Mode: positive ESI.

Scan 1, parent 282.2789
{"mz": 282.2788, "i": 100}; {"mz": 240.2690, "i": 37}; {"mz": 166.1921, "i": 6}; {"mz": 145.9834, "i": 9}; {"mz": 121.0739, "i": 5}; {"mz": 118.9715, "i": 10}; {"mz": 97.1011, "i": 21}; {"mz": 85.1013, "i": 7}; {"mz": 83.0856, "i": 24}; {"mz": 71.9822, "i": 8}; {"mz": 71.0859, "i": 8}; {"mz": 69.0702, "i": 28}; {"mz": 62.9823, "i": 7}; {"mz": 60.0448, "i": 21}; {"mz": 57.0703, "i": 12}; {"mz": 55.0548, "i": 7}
The ion is C18H36NO+. Estimated probability 1.00. Retention 13.7 min.
Peak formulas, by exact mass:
55.0548: C4H7+
57.0703: C4H9+
60.0448: C2H6NO+
69.0702: C5H9+
71.0859: C5H11+
83.0856: C6H11+
85.1013: C6H13+
97.1011: C7H13+
240.2690: C16H34N+ (C2H2O lost)
282.2788: C18H36NO+ (precursor)
Possible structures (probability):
0.13 CCCCCCC=CCCCCCCCCNC(C)=O as [M+H]+ (in silico)
0.08 N-[(2S,3R)-3-hydroxyhexadecan-2-yl]acetamide, CCCCCCCCCCCCCC(O)C(C)NC(C)=O as [M+H-H2O]+
0.79 none of these

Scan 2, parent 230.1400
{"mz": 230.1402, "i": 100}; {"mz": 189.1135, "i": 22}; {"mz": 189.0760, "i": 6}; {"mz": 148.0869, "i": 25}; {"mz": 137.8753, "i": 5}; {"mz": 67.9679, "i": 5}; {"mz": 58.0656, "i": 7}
The ion is C12H16N5+. Estimated probability 1.00. Retention 13.5 min.
Peak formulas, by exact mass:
58.0656: C3H8N+
148.0869: C8H10N3+ (C4H6N2 lost)
189.1135: C10H13N4+ (C2H3N lost)
230.1402: C12H16N5+ (precursor)

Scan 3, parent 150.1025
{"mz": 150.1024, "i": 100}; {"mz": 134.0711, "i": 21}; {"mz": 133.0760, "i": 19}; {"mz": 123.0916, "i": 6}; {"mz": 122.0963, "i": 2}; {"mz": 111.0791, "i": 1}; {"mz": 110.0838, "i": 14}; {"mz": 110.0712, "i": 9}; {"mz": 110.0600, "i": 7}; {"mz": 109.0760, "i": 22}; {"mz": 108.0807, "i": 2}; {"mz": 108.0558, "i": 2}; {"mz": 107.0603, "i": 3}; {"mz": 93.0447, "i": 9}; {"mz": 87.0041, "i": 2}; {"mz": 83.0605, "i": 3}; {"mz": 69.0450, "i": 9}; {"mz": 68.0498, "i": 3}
The ion is C8H12N3+. Estimated probability 1.00. Retention 13.8 min.
Peak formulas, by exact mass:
68.0498: C4H6N+ (C4H6N2 lost)
69.0450: C3H5N2+ (C5H7N lost)
83.0605: C4H7N2+ (C4H5N lost)
93.0447: C5H5N2+ (C3H7N lost)
107.0603: C6H7N2+ (C2H5N lost)
108.0558: C5H6N3+ (C3H6 lost)
108.0807: C7H10N+ (CH2N2 lost)
109.0760: C6H9N2+ (C2H3N lost)
110.0712: C5H8N3+ (C3H4 lost)
123.0916: C7H11N2+ (HCN lost)
133.0760: C8H9N2+ (NH3 lost)
134.0711: C7H8N3+ (CH4 lost)
150.1024: C8H12N3+ (precursor)

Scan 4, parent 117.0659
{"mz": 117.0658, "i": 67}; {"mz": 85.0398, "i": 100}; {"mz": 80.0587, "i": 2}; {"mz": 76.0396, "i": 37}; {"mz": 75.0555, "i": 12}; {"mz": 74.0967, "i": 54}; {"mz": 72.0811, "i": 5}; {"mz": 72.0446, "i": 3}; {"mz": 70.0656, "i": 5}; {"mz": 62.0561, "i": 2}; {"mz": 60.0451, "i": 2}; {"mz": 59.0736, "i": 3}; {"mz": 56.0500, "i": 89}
The ion is C4H9N2O2+. Estimated probability 1.00. Retention 13.3 min.
Peak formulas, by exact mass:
56.0500: C3H6N+ (CH3NO2 lost)
75.0555: C2H7N2O+ (C2H2O lost)
76.0396: C2H6NO2+ (C2H3N lost)
85.0398: C3H5N2O+ (CH4O lost)
117.0658: C4H9N2O2+ (precursor)

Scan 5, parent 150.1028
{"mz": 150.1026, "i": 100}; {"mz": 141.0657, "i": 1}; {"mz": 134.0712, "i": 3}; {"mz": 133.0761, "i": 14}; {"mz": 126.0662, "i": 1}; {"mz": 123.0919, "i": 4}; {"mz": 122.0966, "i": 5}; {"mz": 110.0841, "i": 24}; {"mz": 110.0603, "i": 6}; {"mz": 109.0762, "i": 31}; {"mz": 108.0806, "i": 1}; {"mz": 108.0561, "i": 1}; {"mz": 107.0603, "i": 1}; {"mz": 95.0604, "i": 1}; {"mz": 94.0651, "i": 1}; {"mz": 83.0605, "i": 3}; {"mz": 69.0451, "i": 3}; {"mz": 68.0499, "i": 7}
The ion is C8H12N3+. Estimated probability 1.00. Retention 13.3 min.
Peak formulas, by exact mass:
68.0499: C4H6N+ (C4H6N2 lost)
69.0451: C3H5N2+ (C5H7N lost)
83.0605: C4H7N2+ (C4H5N lost)
108.0561: C5H6N3+ (C3H6 lost)
109.0762: C6H9N2+ (C2H3N lost)
123.0919: C7H11N2+ (HCN lost)
133.0761: C8H9N2+ (NH3 lost)
134.0712: C7H8N3+ (CH4 lost)
150.1026: C8H12N3+ (precursor)

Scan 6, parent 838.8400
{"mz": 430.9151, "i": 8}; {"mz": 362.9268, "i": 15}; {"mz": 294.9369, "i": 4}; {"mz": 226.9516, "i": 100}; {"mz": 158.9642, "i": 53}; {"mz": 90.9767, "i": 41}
Not annotated. Retention 13.8 min.

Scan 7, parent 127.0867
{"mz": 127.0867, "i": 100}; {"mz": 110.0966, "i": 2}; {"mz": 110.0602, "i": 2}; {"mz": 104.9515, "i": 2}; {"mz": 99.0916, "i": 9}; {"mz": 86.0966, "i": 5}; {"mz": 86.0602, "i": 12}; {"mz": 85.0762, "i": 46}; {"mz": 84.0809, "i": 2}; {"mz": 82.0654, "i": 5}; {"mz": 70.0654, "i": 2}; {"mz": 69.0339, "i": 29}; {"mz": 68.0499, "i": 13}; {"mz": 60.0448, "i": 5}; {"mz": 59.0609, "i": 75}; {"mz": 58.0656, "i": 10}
C6H11N2O+; most likely C6H10N2O as [M+H]+. No structure assigned. Estimated probability 0.92. Retention 13.6 min.
Peak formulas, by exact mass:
58.0656: C3H8N+ (C3H3NO lost)
59.0609: C2H7N2+ (C4H4O lost)
60.0448: C2H6NO+ (C4H5N lost)
68.0499: C4H6N+ (C2H5NO lost)
69.0339: C4H5O+ (C2H6N2 lost)
82.0654: C5H8N+ (CH3NO lost)
85.0762: C4H9N2+ (C2H2O lost)
86.0602: C4H8NO+ (C2H3N lost)
99.0916: C5H11N2+ (CO lost)
127.0867: C6H11N2O+ (precursor)
Possible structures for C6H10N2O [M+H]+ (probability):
0.29 2,4-dimethyl-4,5-dihydro-1H-pyrimidin-6-one, CC1=NC(C)CC(=O)N1
0.06 2-methyl-1,4,5,6-tetrahydro-1,3-diazepin-7-one, CC1=NCCCC(=O)N1
0.65 none of these

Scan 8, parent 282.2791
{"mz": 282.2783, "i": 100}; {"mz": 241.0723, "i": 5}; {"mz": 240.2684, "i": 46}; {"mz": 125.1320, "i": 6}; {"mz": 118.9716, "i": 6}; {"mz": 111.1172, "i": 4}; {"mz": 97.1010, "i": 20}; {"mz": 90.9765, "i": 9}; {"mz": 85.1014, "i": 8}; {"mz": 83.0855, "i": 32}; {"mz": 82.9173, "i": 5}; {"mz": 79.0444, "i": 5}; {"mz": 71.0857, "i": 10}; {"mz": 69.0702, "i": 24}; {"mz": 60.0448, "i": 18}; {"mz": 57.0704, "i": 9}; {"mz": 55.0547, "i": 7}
The ion is C18H36NO+. Estimated probability 1.00. Retention 13.2 min.
Peak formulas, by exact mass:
55.0547: C4H7+
57.0704: C4H9+
60.0448: C2H6NO+
69.0702: C5H9+
71.0857: C5H11+
83.0855: C6H11+
85.1014: C6H13+
97.1010: C7H13+
111.1172: C8H15+
125.1320: C9H17+
240.2684: C16H34N+ (C2H2O lost)
282.2783: C18H36NO+ (precursor)

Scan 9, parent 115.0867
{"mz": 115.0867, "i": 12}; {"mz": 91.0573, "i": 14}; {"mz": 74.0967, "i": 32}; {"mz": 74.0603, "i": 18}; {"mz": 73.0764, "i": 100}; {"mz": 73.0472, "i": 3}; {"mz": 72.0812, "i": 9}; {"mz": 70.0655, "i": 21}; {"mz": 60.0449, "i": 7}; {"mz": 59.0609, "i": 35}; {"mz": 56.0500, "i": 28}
C5H11N2O+; most likely C5H10N2O as [M+H]+. No structure assigned. Estimated probability 0.96. Retention 13.3 min.
Peak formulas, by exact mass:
56.0500: C3H6N+ (C2H5NO lost)
59.0609: C2H7N2+ (C3H4O lost)
60.0449: C2H6NO+ (C3H5N lost)
70.0655: C4H8N+ (CH3NO lost)
72.0812: C4H10N+ (HNCO lost)
73.0764: C3H9N2+ (C2H2O lost)
74.0603: C3H8NO+ (C2H3N lost)
115.0867: C5H11N2O+ (precursor)

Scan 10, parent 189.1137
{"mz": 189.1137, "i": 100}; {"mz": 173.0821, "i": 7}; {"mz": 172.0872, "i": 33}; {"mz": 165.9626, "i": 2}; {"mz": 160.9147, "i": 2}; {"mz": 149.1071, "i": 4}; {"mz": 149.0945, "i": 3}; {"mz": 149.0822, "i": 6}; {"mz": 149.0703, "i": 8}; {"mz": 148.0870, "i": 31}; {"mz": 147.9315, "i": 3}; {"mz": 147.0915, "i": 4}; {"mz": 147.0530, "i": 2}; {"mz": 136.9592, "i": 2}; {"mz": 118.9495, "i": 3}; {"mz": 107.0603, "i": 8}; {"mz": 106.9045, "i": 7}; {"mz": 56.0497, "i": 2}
The ion is C10H13N4+. Estimated probability 1.00. Retention 13.6 min.
Peak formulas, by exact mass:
56.0497: C3H6N+
107.0603: C6H7N2+ (C4H6N2 lost)
147.0915: C9H11N2+ (CH2N2 lost)
148.0870: C8H10N3+ (C2H3N lost)
149.0822: C7H9N4+ (C3H4 lost)
149.1071: C9H13N2+ (CN2 lost)
172.0872: C10H10N3+ (NH3 lost)
173.0821: C9H9N4+ (CH4 lost)
189.1137: C10H13N4+ (precursor)

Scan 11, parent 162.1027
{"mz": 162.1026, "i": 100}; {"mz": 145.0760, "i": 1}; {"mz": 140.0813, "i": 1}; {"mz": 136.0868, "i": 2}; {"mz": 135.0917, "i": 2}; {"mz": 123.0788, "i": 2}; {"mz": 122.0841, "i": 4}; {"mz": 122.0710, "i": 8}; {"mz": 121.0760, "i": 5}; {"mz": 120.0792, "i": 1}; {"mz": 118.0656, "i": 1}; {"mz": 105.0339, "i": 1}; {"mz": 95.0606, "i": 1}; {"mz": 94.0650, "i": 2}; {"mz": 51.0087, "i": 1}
The ion is C9H12N3+. Estimated probability 1.00. Retention 13.3 min.
Peak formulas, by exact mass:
94.0650: C6H8N+ (C3H4N2 lost)
95.0606: C5H7N2+ (C4H5N lost)
118.0656: C8H8N+ (CH4N2 lost)
121.0760: C7H9N2+ (C2H3N lost)
122.0710: C6H8N3+ (C3H4 lost)
122.0841: C7H10N2+•
135.0917: C8H11N2+ (HCN lost)
136.0868: C7H10N3+ (C2H2 lost)
145.0760: C9H9N2+ (NH3 lost)
162.1026: C9H12N3+ (precursor)

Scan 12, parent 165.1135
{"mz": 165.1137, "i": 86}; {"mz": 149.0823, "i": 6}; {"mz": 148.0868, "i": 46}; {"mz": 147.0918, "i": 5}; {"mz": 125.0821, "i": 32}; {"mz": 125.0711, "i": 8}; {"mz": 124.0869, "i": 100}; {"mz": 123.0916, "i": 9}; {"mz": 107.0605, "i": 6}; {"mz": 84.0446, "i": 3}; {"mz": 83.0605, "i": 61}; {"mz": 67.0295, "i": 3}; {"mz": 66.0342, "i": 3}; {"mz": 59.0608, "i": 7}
The ion is C8H13N4+. Estimated probability 1.00. Retention 13.6 min.
Peak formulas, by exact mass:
59.0608: C2H7N2+
83.0605: C4H7N2+ (C4H6N2 lost)
107.0605: C6H7N2+ (C2H6N2 lost)
123.0916: C7H11N2+ (CH2N2 lost)
124.0869: C6H10N3+ (C2H3N lost)
125.0821: C5H9N4+ (C3H4 lost)
148.0868: C8H10N3+ (NH3 lost)
149.0823: C7H9N4+ (CH4 lost)
165.1137: C8H13N4+ (precursor)

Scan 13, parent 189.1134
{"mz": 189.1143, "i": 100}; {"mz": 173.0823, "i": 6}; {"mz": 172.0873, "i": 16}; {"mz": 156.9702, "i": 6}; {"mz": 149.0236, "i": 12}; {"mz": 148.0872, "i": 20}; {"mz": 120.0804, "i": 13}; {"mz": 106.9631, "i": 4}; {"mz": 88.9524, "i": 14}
The ion is C10H13N4+. Estimated probability 1.00. Retention 14.2 min.
Peak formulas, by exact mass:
120.0804: C8H10N+ (C2H3N3 lost)
148.0872: C8H10N3+ (C2H3N lost)
172.0873: C10H10N3+ (NH3 lost)
173.0823: C9H9N4+ (CH4 lost)
189.1143: C10H13N4+ (precursor)

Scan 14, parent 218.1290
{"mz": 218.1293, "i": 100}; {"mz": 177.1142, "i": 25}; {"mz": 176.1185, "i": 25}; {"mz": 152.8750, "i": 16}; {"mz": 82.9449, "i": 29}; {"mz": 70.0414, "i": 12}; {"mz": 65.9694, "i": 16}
Unknown. Retention 13.4 min.

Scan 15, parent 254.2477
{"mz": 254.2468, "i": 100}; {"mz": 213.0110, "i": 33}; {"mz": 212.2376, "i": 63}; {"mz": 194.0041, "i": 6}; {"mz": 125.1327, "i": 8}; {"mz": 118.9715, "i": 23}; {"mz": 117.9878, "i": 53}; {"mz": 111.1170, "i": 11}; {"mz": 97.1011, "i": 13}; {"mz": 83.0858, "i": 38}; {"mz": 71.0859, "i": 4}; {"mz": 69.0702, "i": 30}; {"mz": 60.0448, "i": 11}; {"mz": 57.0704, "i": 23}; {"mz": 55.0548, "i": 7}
The ion is C16H32NO+. Estimated probability 0.98. Retention 13.7 min.
Peak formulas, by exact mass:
55.0548: C4H7+
57.0704: C4H9+
60.0448: C2H6NO+
69.0702: C5H9+
71.0859: C5H11+
83.0858: C6H11+
97.1011: C7H13+
111.1170: C8H15+
125.1327: C9H17+
212.2376: C14H30N+ (C2H2O lost)
254.2468: C16H32NO+ (precursor)
Possible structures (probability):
0.24 N-(3-hydroxytetradecan-2-yl)acetamide, CCCCCCCCCCCC(O)C(C)NC(C)=O as [M+H-H2O]+
0.15 N-[(Z)-tetradec-9-enyl]acetamide, CCCCC=CCCCCCCCCNC(C)=O as [M+H]+
0.61 none of these

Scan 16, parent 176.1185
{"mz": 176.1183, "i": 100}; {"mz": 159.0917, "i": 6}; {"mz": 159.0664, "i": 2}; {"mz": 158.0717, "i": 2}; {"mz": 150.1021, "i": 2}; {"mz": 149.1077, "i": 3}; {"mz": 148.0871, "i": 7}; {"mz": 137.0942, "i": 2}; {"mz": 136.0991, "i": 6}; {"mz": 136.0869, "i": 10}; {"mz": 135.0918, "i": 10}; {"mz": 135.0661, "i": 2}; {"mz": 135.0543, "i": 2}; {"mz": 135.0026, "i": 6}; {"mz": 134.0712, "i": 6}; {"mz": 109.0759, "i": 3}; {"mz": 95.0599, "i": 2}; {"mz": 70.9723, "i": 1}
The ion is C10H14N3+. Estimated probability 0.99. Retention 13.6 min.
Peak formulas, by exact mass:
95.0599: C5H7N2+ (C5H7N lost)
109.0759: C6H9N2+ (C4H5N lost)
134.0712: C7H8N3+ (C3H6 lost)
135.0918: C8H11N2+ (C2H3N lost)
136.0869: C7H10N3+ (C3H4 lost)
136.0991: C8H12N2+•
148.0871: C8H10N3+ (C2H4 lost)
149.1077: C9H13N2+ (HCN lost)
150.1021: C8H12N3+ (C2H2 lost)
159.0917: C10H11N2+ (NH3 lost)
176.1183: C10H14N3+ (precursor)

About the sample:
Instrument: Q Exactive
Sample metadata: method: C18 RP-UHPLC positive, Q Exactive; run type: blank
Dataset: cheese cultures - Jan 2018
Keywords: cheese, bacteria, fungi, untargeted
